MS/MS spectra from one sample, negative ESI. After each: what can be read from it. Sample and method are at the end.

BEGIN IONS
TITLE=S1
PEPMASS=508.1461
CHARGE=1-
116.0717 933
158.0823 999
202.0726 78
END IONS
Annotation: Level 4: C23H27NO12 | [M-H]-. Energy setting: 27.5.
Peak assignments: m/z 116.0717 C5H10NO2-; m/z 158.0823 C7H12NO3-; m/z 202.0726 C8H12NO5-

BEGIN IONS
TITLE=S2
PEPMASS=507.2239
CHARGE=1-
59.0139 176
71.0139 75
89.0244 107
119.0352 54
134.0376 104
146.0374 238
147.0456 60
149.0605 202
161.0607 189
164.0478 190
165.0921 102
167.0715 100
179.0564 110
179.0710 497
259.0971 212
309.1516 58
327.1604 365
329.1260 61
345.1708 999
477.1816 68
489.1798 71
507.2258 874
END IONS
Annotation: Ion C26H35O10-, likely [M-H]- of C26H36O10; structure open. Energy setting: 27.5.
Peak assignments: m/z 59.0139 C2H3O2-; m/z 71.0139 C3H3O2-; m/z 89.0244 C3H5O3-; m/z 119.0352 C4H7O4-; m/z 134.0376 C8H6O2-•; m/z 146.0374 C9H6O2-•; m/z 147.0456 C9H7O2-; m/z 149.0605 C9H9O2-; m/z 161.0607 C10H9O2-; m/z 164.0478 C9H8O3-•; m/z 165.0921 C10H13O2-; m/z 167.0715 C9H11O3-; m/z 179.0564 C6H11O6-; m/z 179.0710 C10H11O3-; m/z 259.0971 C15H15O4-; m/z 327.1604 C20H23O4-; m/z 345.1708 C20H25O5-; m/z 507.2258 C26H35O10- (precursor)

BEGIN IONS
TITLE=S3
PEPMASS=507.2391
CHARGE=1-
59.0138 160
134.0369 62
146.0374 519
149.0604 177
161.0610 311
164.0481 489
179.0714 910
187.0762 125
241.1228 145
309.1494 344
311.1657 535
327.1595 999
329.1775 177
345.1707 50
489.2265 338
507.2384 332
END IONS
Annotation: Ion C30H35O7-, likely [M-H]- of C30H36O7; structure open. Energy setting: 27.5.
Peak assignments: m/z 59.0138 C2H3O2-; m/z 146.0374 C9H6O2-•; m/z 149.0604 C9H9O2-; m/z 161.0610 C10H9O2-; m/z 164.0481 C9H8O3-•; m/z 179.0714 C10H11O3-; m/z 187.0762 C12H11O2-; m/z 241.1228 C16H17O2-; m/z 309.1494 C20H21O3-; m/z 311.1657 C20H23O3-; m/z 327.1595 C20H23O4-; m/z 345.1707 C20H25O5-; m/z 507.2384 C30H35O7- (precursor)

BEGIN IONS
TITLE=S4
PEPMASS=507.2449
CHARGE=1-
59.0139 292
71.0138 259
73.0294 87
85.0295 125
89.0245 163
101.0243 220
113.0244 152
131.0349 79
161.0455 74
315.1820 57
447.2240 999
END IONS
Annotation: Ion formula C23H39O12-; adduct and structure open. Likely class: Prenol lipids. Energy setting: 27.5.
Peak assignments: m/z 59.0139 C2H3O2-; m/z 71.0138 C3H3O2-; m/z 73.0294 C3H5O2-; m/z 85.0295 C4H5O2-; m/z 89.0245 C3H5O3-; m/z 101.0243 C4H5O3-; m/z 113.0244 C5H5O3-; m/z 131.0349 C5H7O4-; m/z 161.0455 C6H9O5-; m/z 315.1820 C16H27O6-; m/z 447.2240 C21H35O10- (C2H4O2 lost)

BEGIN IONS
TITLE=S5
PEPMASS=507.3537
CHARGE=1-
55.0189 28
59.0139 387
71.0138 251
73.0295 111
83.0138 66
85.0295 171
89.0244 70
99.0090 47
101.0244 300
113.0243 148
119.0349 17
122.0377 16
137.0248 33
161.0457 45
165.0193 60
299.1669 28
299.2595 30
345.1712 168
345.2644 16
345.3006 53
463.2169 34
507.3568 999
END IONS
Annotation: Ion C26H51O9-, likely [M-H]- of C26H52O9; structure open. Energy setting: 27.5.
Peak assignments: m/z 55.0189 C3H3O-; m/z 59.0139 C2H3O2-; m/z 71.0138 C3H3O2-; m/z 73.0295 C3H5O2-; m/z 83.0138 C4H3O2-; m/z 85.0295 C4H5O2-; m/z 89.0244 C3H5O3-; m/z 99.0090 C4H3O3-; m/z 101.0244 C4H5O3-; m/z 113.0243 C5H5O3-; m/z 119.0349 C4H7O4-; m/z 137.0248 C7H5O3-; m/z 161.0457 C6H9O5-; m/z 165.0193 C8H5O4-; m/z 299.2595 C18H35O3-; m/z 345.2644 C19H37O5-; m/z 345.3006 C20H41O4-; m/z 507.3568 C26H51O9- (precursor)

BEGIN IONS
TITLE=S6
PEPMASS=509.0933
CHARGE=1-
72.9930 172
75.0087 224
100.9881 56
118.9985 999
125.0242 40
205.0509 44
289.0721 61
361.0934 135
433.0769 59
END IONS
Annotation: Ion C22H21O14-, likely [M-H]- of C22H22O14; structure open. Energy setting: 27.5.
Peak assignments: m/z 72.9930 C2HO3-; m/z 75.0087 C2H3O3-; m/z 100.9881 C3HO4-; m/z 118.9985 C3H3O5-; m/z 125.0242 C6H5O3-; m/z 205.0509 C11H9O4-; m/z 289.0721 C15H13O6-; m/z 361.0934 C18H17O8-; m/z 433.0769 C20H17O11- (C2H4O3 lost)

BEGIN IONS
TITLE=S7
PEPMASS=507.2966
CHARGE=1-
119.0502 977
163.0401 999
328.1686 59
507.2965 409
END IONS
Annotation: Ion C28H43O8-, likely [M-H]- of C28H44O8; structure open. Energy setting: 27.5.
Peak assignments: m/z 119.0502 C8H7O-; m/z 163.0401 C9H7O3-; m/z 507.2965 C28H43O8- (precursor)

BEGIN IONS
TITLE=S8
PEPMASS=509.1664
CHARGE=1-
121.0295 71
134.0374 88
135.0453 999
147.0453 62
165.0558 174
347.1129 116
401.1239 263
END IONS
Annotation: Ion formula probably C24H29O12-. Energy setting: 27.5.
Peak assignments: m/z 121.0295 C7H5O2-; m/z 135.0453 C8H7O2-; m/z 147.0453 C9H7O2-; m/z 165.0558 C9H9O3-; m/z 347.1129 C18H19O7-; m/z 401.1239 C21H21O8-

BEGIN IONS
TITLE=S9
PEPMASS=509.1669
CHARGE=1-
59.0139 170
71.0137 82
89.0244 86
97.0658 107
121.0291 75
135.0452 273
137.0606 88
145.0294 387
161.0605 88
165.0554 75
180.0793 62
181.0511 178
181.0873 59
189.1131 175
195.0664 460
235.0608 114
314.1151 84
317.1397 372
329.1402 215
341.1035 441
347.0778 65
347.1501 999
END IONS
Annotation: Ion C24H29O12-, likely [M-H]- of C24H30O12; structure open. Energy setting: 27.5.
Peak assignments: m/z 59.0139 C2H3O2-; m/z 71.0137 C3H3O2-; m/z 89.0244 C3H5O3-; m/z 97.0658 C6H9O-; m/z 121.0291 C7H5O2-; m/z 135.0452 C8H7O2-; m/z 137.0606 C8H9O2-; m/z 145.0294 C9H5O2-; m/z 161.0605 C10H9O2-; m/z 165.0554 C9H9O3-; m/z 181.0511 C9H9O4-; m/z 181.0873 C10H13O3-; m/z 189.1131 C9H17O4-; m/z 195.0664 C10H11O4-; m/z 235.0608 C12H11O5-; m/z 317.1397 C18H21O5-; m/z 329.1402 C19H21O5-; m/z 341.1035 C19H17O6-; m/z 347.0778 C17H15O8-; m/z 347.1501 C19H23O6-

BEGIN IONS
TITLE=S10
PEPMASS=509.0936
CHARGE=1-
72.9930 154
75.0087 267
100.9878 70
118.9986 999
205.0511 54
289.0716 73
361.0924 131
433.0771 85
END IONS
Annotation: Ion C22H21O14-, likely [M-H]- of C22H22O14; structure open. Energy setting: 27.5.
Peak assignments: m/z 72.9930 C2HO3-; m/z 75.0087 C2H3O3-; m/z 100.9878 C3HO4-; m/z 118.9986 C3H3O5-; m/z 205.0511 C11H9O4-; m/z 289.0716 C15H13O6-; m/z 361.0924 C18H17O8-; m/z 433.0771 C20H17O11- (C2H4O3 lost)

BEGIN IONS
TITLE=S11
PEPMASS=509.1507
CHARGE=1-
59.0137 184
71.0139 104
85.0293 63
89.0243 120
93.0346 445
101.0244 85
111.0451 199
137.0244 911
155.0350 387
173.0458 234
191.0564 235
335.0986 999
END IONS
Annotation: Ion formula probably C20H29O15-. Likely class: Organooxygen compounds. Energy setting: 27.5.
Peak assignments: m/z 59.0137 C2H3O2-; m/z 71.0139 C3H3O2-; m/z 85.0293 C4H5O2-; m/z 89.0243 C3H5O3-; m/z 93.0346 C6H5O-; m/z 101.0244 C4H5O3-; m/z 111.0451 C6H7O2-; m/z 137.0244 C7H5O3-; m/z 155.0350 C7H7O4-; m/z 173.0458 C7H9O5-; m/z 191.0564 C7H11O6-; m/z 335.0986 C13H19O10-

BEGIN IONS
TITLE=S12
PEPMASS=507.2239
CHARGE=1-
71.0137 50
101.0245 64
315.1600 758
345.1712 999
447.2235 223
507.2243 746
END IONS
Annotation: Ion C26H35O10-, likely [M-H]- of C26H36O10; structure open. Energy setting: 27.5.
Peak assignments: m/z 71.0137 C3H3O2-; m/z 101.0245 C4H5O3-; m/z 315.1600 C19H23O4-; m/z 345.1712 C20H25O5-; m/z 507.2243 C26H35O10- (precursor)

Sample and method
Source given for the study: Taxus wallichiana var. chinensis
Mass spectrometer: Q Exactive
Dataset: Reference metabolome of Taxus wallichiana var. chinensis, several tissues, redundant spectra removed
